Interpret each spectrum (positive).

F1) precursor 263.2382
VS (>70%): m/z 263.2373 [precursor]
S (30-70%): m/z 245.2267 [C18H29+ (H2O lost)] 95.0862 [C7H11+] 81.0706 [C6H9+] 109.1017 [C8H13+]
M (10-30%): m/z 133.1016 [C10H13+] 107.0861 [C8H11+] 121.1016 [C9H13+] 147.1171 [C11H15+] 123.1173 [C9H15+] 161.1328 [C12H17+] 119.0860 [C9H11+] 135.1171 [C10H15+] 93.0706 [C7H9+] 79.0550 [C6H7+] 105.0705 [C8H9+] 149.1329 [C11H17+] 163.1485 [C12H19+] 91.0550 [C7H7+] 175.1485 [C13H19+ (C5H12O lost)]
W (<10%): m/z 141.1276 [C9H17O+] 83.0863 [C6H11+]
Assignment: The ion is C18H31O+. Class: Fatty Acyls. Retention 10.4 min.

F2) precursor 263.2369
VS (>70%): m/z 263.2371 [precursor]
S (30-70%): m/z 245.2266 [C18H29+ (H2O lost)] 95.0861 [C7H11+] 81.0706 [C6H9+] 109.1016 [C8H13+]
M (10-30%): m/z 121.1015 [C9H13+] 133.1014 [C10H13+] 161.1327 [C12H17+] 123.1172 [C9H15+] 147.1170 [C11H15+] 135.1171 [C10H15+] 119.0859 [C9H11+] 149.1328 [C11H17+] 93.0705 [C7H9+] 107.0861 [C8H11+] 175.1483 [C13H19+ (C5H12O lost)] 163.1483 [C12H19+]
W (<10%): m/z 105.0704 [C8H9+] 91.0549 [C7H7+] 83.0862 [C6H11+] 189.1638 [C14H21+ (C4H10O lost)] 165.1640 [C12H21+ (C6H10O lost)]
Assignment: The ion is C18H31O+. Class: Fatty Acyls. Retention 10.2 min.

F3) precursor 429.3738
VS (>70%): m/z 165.0911 [C10H13O2+]
S (30-70%): m/z 429.3730 [precursor]
M (10-30%): m/z 163.1119 [C11H15O+] 205.1224 [C13H17O2+] 191.1068 [C12H15O2+] 177.0911 [C11H13O2+] 149.0963 [C10H13O+]
W (<10%): m/z 219.1381 [C14H19O2+] 175.1119 [C12H15O+] 85.1018 [C6H13+] 95.0861 [C7H11+] 81.0705 201.1275 109.1016 233.1536 137.0963 187.1120
Assignment: The ion is C29H49O2+. Class: Prenol lipids. Retention 11.4 min.

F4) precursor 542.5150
VS (>70%): m/z 524.5045 [C33H66NO3+ (H2O lost)]
S (30-70%): m/z 270.2794 [C17H36NO+]
M (10-30%): m/z 252.2688 [C17H34N+] 506.4937 [C33H64NO2+ (2 H2O lost)] 95.0861 [C7H11+] 81.0706 [C6H9+] 284.2950 [C18H38NO+]
W (<10%): m/z 83.0862 [C6H11+] 97.1018 [C7H13+] 542.5166 [precursor] 109.1017 [C8H13+] 266.2843 [C18H36N+] 254.2480 [C16H32NO+] 240.2688 [C16H34N+] 312.2897 [C19H38NO2+] 123.1172 [C9H15+] 288.2898 [C17H38NO2+]
Assignment: Likely formula C33H67NO4 ([M+H]+, ion C33H68NO4+). Class: Sphingolipids. Retention 11.7 min.

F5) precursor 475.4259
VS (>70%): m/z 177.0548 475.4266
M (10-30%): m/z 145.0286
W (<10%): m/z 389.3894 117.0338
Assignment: No annotation. Retention 10.1 min.

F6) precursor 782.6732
VS (>70%): m/z 85.1019 [C6H13+]
S (30-70%): m/z 117.0915 [C6H13O2+]
M (10-30%): m/z 341.3420 [C22H45O2+] 283.3000 [C19H39O+] 97.1018 [C7H13+] 99.1174 [C7H15+] 83.0863 [C6H11+] 111.1174 [C8H15+]
W (<10%): m/z 225.2581 [C16H33+] 113.1330 [C8H17+] 175.1331 [C9H19O3+] 155.1797 [C11H23+] 127.1485 [C9H19+] 141.1640 [C10H21+] 101.0967 [C6H13O+] 125.1329 [C9H17+] 169.1954 233.1749
Assignment: Likely formula C43H88O10 ([M+NH4]+, ion C43H92NO10+). Class: Organooxygen compounds. Retention 13.2 min.
Possible structures for C43H88O10 [M+NH4]+ (probability): CCCCCCCCCCCCCCCCOCC(C)OCC(C)OCC(C)OCC(C)OCC(C)OCC(C)OCC(C)OCC(C)OCC(C)O (in silico) (0.19); something else (0.81)

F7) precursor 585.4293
VS (>70%): m/z 119.0859 [C9H11+] 167.1069 121.1015 [C9H13+] 145.1014 [C11H13+]
S (30-70%): m/z 133.1014 [C10H13+] 93.0705 [C7H9+] 107.0860 [C8H11+] 159.1171 [C12H15+] 105.0704 [C8H9+] 157.1014 [C12H13+] 95.0861 [C7H11+] 175.1483 [C13H19+] 585.4312 [precursor] 135.1171 [C10H15+] 81.0706 173.1326 [C13H17+] 109.1017 [C8H13+] 197.1327 [C15H17+] 171.1170 [C13H15+]
M (10-30%): m/z 185.1327 [C14H17+] 131.0857 [C10H11+] 147.1170 [C11H15+]
Assignment: Level 3: C40H56O3 | [M+H]+ | Antheraxanthin or isomer | CC(C=CC=C(C)C=CC1=C(C)CC(O)CC1(C)C)=CC=CC=C(C)C=CC=C(C)C=CC12OC1(C)CC(O)CC2(C)C. (Lipids and lipid-like molecules > Prenol lipids). Retention 10.9 min.

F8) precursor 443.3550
VS (>70%): m/z 95.0861 [C7H11+] 139.0756 [C8H11O2+] 81.0706 [C6H9+]
S (30-70%): m/z 83.0862 [C6H11+] 109.1017 [C8H13+] 149.0963 [C10H13O+] 97.1018 [C7H13+] 165.0912 [C10H13O2+] 123.1172 [C9H15+] 443.3488 [precursor] 107.0861 [C8H11+]
M (10-30%): m/z 151.0756 [C9H11O2+] 121.1015 [C9H13+] 111.1173 [C8H15+] 93.0705 [C7H9+] 137.0461 135.1171 [C10H15+] 149.1327 [C11H17+] 105.0704 [C8H9+] 165.0548 [C9H9O3+] 161.1326 [C12H17+] 137.1327 [C10H17+]
Assignment: The ion is C29H47O3+. Retention 10.2 min.

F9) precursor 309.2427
VS (>70%): m/z 277.2164 [C18H29O2+ (CH4O lost)]
S (30-70%): m/z 151.1119 [C10H15O+] 99.0810 [C6H11O+] 93.0705 [C7H9+]
M (10-30%): m/z 81.0705 [C6H9+] 107.0860 [C8H11+] 161.1326 [C12H17+] 95.0861 [C7H11+] 135.1170 [C10H15+] 79.0549 [C6H7+] 121.1015 [C9H13+] 147.1169 [C11H15+] 105.0703 [C8H9+] 133.1013 [C10H13+] 125.0963 [C8H13O+] 109.1016 [C8H13+] 149.1326 [C11H17+] 179.1432 [C12H19O+] 83.0862 [C6H11+] 91.0548 [C7H7+] 95.0497 [C6H7O+] 97.1017 [C7H13+]
Assignment: The ion is C19H33O3+. Class: Fatty Acyls. Retention 10.2 min.

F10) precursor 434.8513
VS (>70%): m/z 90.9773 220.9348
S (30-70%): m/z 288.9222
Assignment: No confident match or formula. Retention 13.8 min.

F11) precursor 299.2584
VS (>70%): m/z 141.1276 [C9H17O+] 81.0706 [C6H9+] 97.1018 [C7H13+]
S (30-70%): m/z 83.0862 [C6H11+] 95.0861 [C7H11+] 123.1172 [C9H15+] 109.1017 [C8H13+] 299.2584 [precursor] 245.2266 [C18H29+ (3 H2O lost)] 111.1173 [C8H15+] 263.2372 [C18H31O+ (2 H2O lost)] 107.0860 [C8H11+]
M (10-30%): m/z 253.2528 133.1014 [C10H13+] 147.1170 [C11H15+] 161.1327 [C12H17+] 121.1015 [C9H13+] 119.0859 [C9H11+] 281.2476 [C18H33O2+ (H2O lost)] 149.1327 [C11H17+] 79.0550 175.1484
Assignment: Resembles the [M+H]+ spectrum of FA 18:2 (m/z 281.2475); the precursor differs by +H2O. Ion formula C18H35O3+. Probably water added: a hydrated form, or a less dehydrated ion of the same compound; the site is not known. The scaffold is a hypothesis. Retention 10.4 min.

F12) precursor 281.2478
VS (>70%): m/z 97.1018 [C7H13+] 83.0862 [C6H11+] 95.0861 [C7H11+] 81.0706 [C6H9+]
S (30-70%): m/z 109.1017 [C8H13+] 121.1016 [C9H13+] 281.2476 [precursor] 263.2373 [C18H31O+ (H2O lost)] 245.2267 [C18H29+ (2 H2O lost)] 135.1170 [C10H15+] 133.1014 [C10H13+] 107.0861 [C8H11+] 111.1173 [C8H15+] 149.1328 [C11H17+] 147.1170 [C11H15+] 93.0705 [C7H9+] 161.1327 119.0860 [C9H11+] 123.1172 [C9H15+]
M (10-30%): m/z 163.1484 [C12H19+] 175.1485 105.0704 [C8H9+]
Assignment: The ion is C18H33O2+. Class: Fatty Acyls. Retention 10.1 min.

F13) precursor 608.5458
VS (>70%): m/z 85.1019 [C6H13+]
S (30-70%): m/z 117.0915 [C6H13O2+]
M (10-30%): m/z 341.3418 97.1018 [C7H13+] 283.2999 [C19H39O+] 99.1174 [C7H15+] 83.0862 [C6H11+] 111.1173 [C8H15+] 225.2579 [C16H33+]
W (<10%): m/z 175.1333 [C9H19O3+] 113.1329 [C8H17+] 127.1485 [C9H19+] 141.1640 [C10H21+] 277.2165 [C18H29O2+] 155.1797 [C11H23+] 125.1329 [C9H17+] 81.0707 [C6H9+] 95.0862 [C7H11+] 101.0966 [C6H13O+] 279.2322 [C18H31O2+] 169.1954 591.5203
Assignment: Likely formula C34H70O7 ([M+NH4]+, ion C34H74NO7+). Class: Organooxygen compounds. Retention 12.0 min.
Possible structures for C34H70O7 [M+NH4]+ (probability): CCCCCCCCCCCCCCCCOCC(C)OCC(C)OCC(C)OCC(C)OCC(C)OCC(C)O (in silico) (0.21); something else (0.79)

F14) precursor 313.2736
VS (>70%): m/z 97.1018 [C7H13+] 83.0862 [C6H11+] 95.0861 [C7H11+] 81.0706 [C6H9+] 263.2371 [C18H31O+ (CH6O2 lost)]
S (30-70%): m/z 245.2266 [C18H29+ (CH8O3 lost)] 109.1016 [C8H13+] 121.1015 [C9H13+] 149.1327 [C11H17+] 135.1170 [C10H15+] 111.1173 [C8H15+] 133.1014 [C10H13+] 107.0860 [C8H11+] 147.1170 [C11H15+] 93.0705 [C7H9+] 123.1171 [C9H15+] 163.1483 [C12H19+]
M (10-30%): m/z 161.1326 [C12H17+] 119.0859 [C9H11+] 175.1483 97.0654 [C6H9O+] 105.0704 [C8H9+]
Assignment: The ion is C19H37O3+. Class: Fatty Acyls. Retention 10.1 min.
Possible structures for C19H36O3 [M+H]+ (probability): CCCCCCCCC1OC1CCCCCCCC(=O)OC (0.14); something else (0.86)

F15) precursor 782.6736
VS (>70%): m/z 85.1019 [C6H13+]
S (30-70%): m/z 117.0914 [C6H13O2+]
M (10-30%): m/z 341.3419 [C22H45O2+] 97.1018 [C7H13+] 283.2999 [C19H39O+] 99.1174 [C7H15+] 83.0863 [C6H11+] 111.1173 [C8H15+] 225.2579 [C16H33+]
W (<10%): m/z 113.1329 [C8H17+] 175.1331 [C9H19O3+] 125.1329 [C9H17+] 101.0967 [C6H13O+] 141.1640 [C10H21+] 127.1485 [C9H19+] 155.1796 [C11H23+] 89.0604 169.1954 115.0759 233.1751
Assignment: Likely formula C43H88O10 ([M+NH4]+, ion C43H92NO10+). Class: Organooxygen compounds. Retention 13.1 min.
Possible structures for C43H88O10 [M+NH4]+ (probability): CCCCCCCCCCCCCCCCOCC(C)OCC(C)OCC(C)OCC(C)OCC(C)OCC(C)OCC(C)OCC(C)OCC(C)O (in silico) (0.19); something else (0.81)

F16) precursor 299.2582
VS (>70%): m/z 127.1121 [C8H15O+] 285.2427 [C17H33O3+ (CH2 lost)]
S (30-70%): m/z 109.1016 [C8H13+] 95.0861 [C7H11+] 97.1018 [C7H13+] 83.0862 [C6H11+] 81.0706 [C6H9+] 231.2110 [C17H27+ (CH8O3 lost)] 249.2215 [C17H29O+ (CH6O2 lost)]
M (10-30%): m/z 111.1173 [C8H15+] 107.0860 [C8H11+] 133.1014 [C10H13+] 123.1172 [C9H15+] 239.2372 [C16H31O+ (C2H4O2 lost)] 147.1170 [C11H15+] 161.1327 [C12H17+] 121.1015 [C9H13+] 119.0859 [C9H11+] 135.1171 [C10H15+] 149.1327 [C11H17+] 267.2320 [C17H31O2+ (CH4O lost)] 137.1326 [C10H17+]
Assignment: The ion is C18H35O3+. Class: Fatty Acyls. Retention 10.3 min.

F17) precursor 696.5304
VS (>70%): m/z 103.0395 [C4H7O3+]
S (30-70%): m/z 89.0603 [C4H9O2+]
M (10-30%): m/z 97.1018 [C7H13+] 133.0862 [C6H13O3+] 83.0862 [C6H11+] 87.0447 [C4H7O2+] 95.0861 [C7H11+] 111.1173 [C8H15+] 147.0654 [C6H11O4+] 81.0706 [C6H9+]
W (<10%): m/z 109.1016 [C8H13+] 103.0758 [C5H11O2+] 177.1124 [C8H17O4+] 117.0914 [C6H13O2+] 696.5306 [precursor] 131.0706 [C6H11O3+] 123.1172 [C9H15+] 235.1177 [C10H19O6+] 307.2274 [C19H31O3+] 125.1328 [C9H17+] 191.0915 [C8H15O5+] 85.1019
Assignment: Likely formula C36H70O11 ([M+NH4]+, ion C36H74NO11+). Class: Carboxylic acids and derivatives. Retention 10.6 min.
Possible structures for C36H70O11 [M+NH4]+ (probability): CCCCCCCCC=CCCCCCCCCOCCOCCOCCOCCOCCOCCOCCOCCOCC(=O)O (in silico) (0.17); something else (0.83)

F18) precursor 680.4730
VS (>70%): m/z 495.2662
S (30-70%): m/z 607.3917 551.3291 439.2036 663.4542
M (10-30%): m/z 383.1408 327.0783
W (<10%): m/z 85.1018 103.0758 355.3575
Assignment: Not annotated. Retention 12.7 min.

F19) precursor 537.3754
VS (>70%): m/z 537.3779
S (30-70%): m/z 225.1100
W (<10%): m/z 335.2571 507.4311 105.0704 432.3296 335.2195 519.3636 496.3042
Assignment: No confident match or formula. Retention 10.3 min.

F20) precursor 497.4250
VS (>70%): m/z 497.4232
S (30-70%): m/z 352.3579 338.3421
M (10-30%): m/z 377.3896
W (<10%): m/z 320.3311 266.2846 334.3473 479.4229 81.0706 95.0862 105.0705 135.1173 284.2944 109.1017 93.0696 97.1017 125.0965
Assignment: Unknown. Retention 10.4 min.

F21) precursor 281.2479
VS (>70%): m/z 81.0706 [C6H9+]
S (30-70%): m/z 95.0862 [C7H11+] 141.1276 [C9H17O+] 83.0863 [C6H11+] 97.1018 [C7H13+] 123.1172 [C9H15+] 109.1017 [C8H13+] 107.0860 [C8H11+]
M (10-30%): m/z 133.1015 [C10H13+] 79.0550 [C6H7+] 245.2268 [C18H29+ (2 H2O lost)] 119.0860 [C9H11+] 121.1015 [C9H13+] 147.1170 [C11H15+] 111.1173 [C8H15+] 91.0549 [C7H7+] 105.0704 [C8H9+] 93.0705 [C7H9+] 161.1328 263.2372 [C18H31O+ (H2O lost)]
W (<10%): m/z 281.2481 [precursor] 135.1171 [C10H15+]
Assignment: The ion is C18H33O2+. Retention 10.4 min.

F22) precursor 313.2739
VS (>70%): m/z 141.1274 [C9H17O+] 81.0705 [C6H9+] 97.1016 [C7H13+] 299.2579 [C18H35O3+ (CH2 lost)]
S (30-70%): m/z 83.0861 [C6H11+] 95.0860 [C7H11+] 123.1170 [C9H15+] 109.1015 [C8H13+] 245.2263 [C18H29+ (CH8O3 lost)] 111.1171 [C8H15+] 263.2368 [C18H31O+ (CH6O2 lost)] 107.0859 [C8H11+] 133.1013 [C10H13+]
M (10-30%): m/z 253.2525 [C17H33O+ (C2H4O2 lost)] 147.1168 [C11H15+] 121.1014 [C9H13+] 281.2474 [C18H33O2+ (CH4O lost)] 161.1325 [C12H17+] 119.0857 [C9H11+] 175.1481 125.1326 [C9H17+] 135.1169 [C10H15+]
Assignment: The ion is C19H37O3+. Class: Fatty Acyls. May be an in-source fragment. Retention 10.4 min.

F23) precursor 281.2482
VS (>70%): m/z 97.1017 [C7H13+] 83.0862 [C6H11+] 245.2265 [C18H29+ (2 H2O lost)] 95.0861 [C7H11+]
S (30-70%): m/z 81.0705 [C6H9+] 263.2370 [C18H31O+ (H2O lost)] 109.1016 [C8H13+] 111.1172 [C8H15+] 133.1014 [C10H13+] 147.1169 [C11H15+] 161.1326 121.1015 [C9H13+] 119.0858 [C9H11+]
M (10-30%): m/z 107.0860 [C8H11+] 135.1170 [C10H15+] 149.1326 [C11H17+] 123.1171 [C9H15+] 175.1483 93.0704 [C7H9+] 105.0703 [C8H9+] 163.1483 [C12H19+] 165.1276 [C11H17O+]
Assignment: The ion is C18H33O2+. Another ion of the same compound would help confirm this. Retention 10.3 min.

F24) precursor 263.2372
VS (>70%): m/z 263.2372 [precursor]
S (30-70%): m/z 95.0861 [C7H11+] 245.2266 [C18H29+ (H2O lost)] 81.0706 [C6H9+] 109.1017 [C8H13+]
M (10-30%): m/z 121.1016 [C9H13+] 123.1172 [C9H15+] 133.1015 [C10H13+] 147.1170 [C11H15+] 135.1171 [C10H15+] 149.1327 [C11H17+] 161.1327 [C12H17+] 119.0859 [C9H11+] 93.0705 [C7H9+] 107.0861 [C8H11+] 175.1483 [C13H19+ (C5H12O lost)] 163.1483 [C12H19+]
W (<10%): m/z 165.1641 [C12H21+ (C6H10O lost)] 137.1327 [C10H17+] 105.0704 [C8H9+] 189.1639 [C14H21+ (C4H10O lost)] 91.0549 [C7H7+]
Assignment: The ion is C18H31O+. Class: Fatty Acyls. Retention 10.3 min.

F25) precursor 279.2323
VS (>70%): m/z 279.2321 [precursor] 81.0706 [C6H9+] 95.0861 [C7H11+]
S (30-70%): m/z 99.0810 [C6H11O+] 147.1170 [C11H15+] 109.1016 [C8H13+]
M (10-30%): m/z 261.2215 [C18H29O+ (H2O lost)] 83.0862 [C6H11+] 135.1171 [C10H15+] 121.1015 [C9H13+] 97.1018 [C7H13+] 93.0705 [C7H9+] 123.1171 [C9H15+] 165.1276 [C11H17O+] 243.2110 [C18H27+ (2 H2O lost)] 107.0860 [C8H11+] 153.1276 [C10H17O+] 137.1327 [C10H17+] 79.0549 [C6H7+] 173.1327 131.0857 [C10H11+] 163.1483 [C12H19+]
Assignment: The ion is C18H31O2+. Retention 10.3 min.

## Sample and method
Organism or sample type: Mus musculus
MS platform: Q Exactive
Preparation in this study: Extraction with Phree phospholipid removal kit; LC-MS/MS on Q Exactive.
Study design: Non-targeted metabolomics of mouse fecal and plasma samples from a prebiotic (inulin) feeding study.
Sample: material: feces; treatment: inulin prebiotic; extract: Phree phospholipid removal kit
Title: Plasma and Fecal Samples
Keywords: metabolomics, plasma
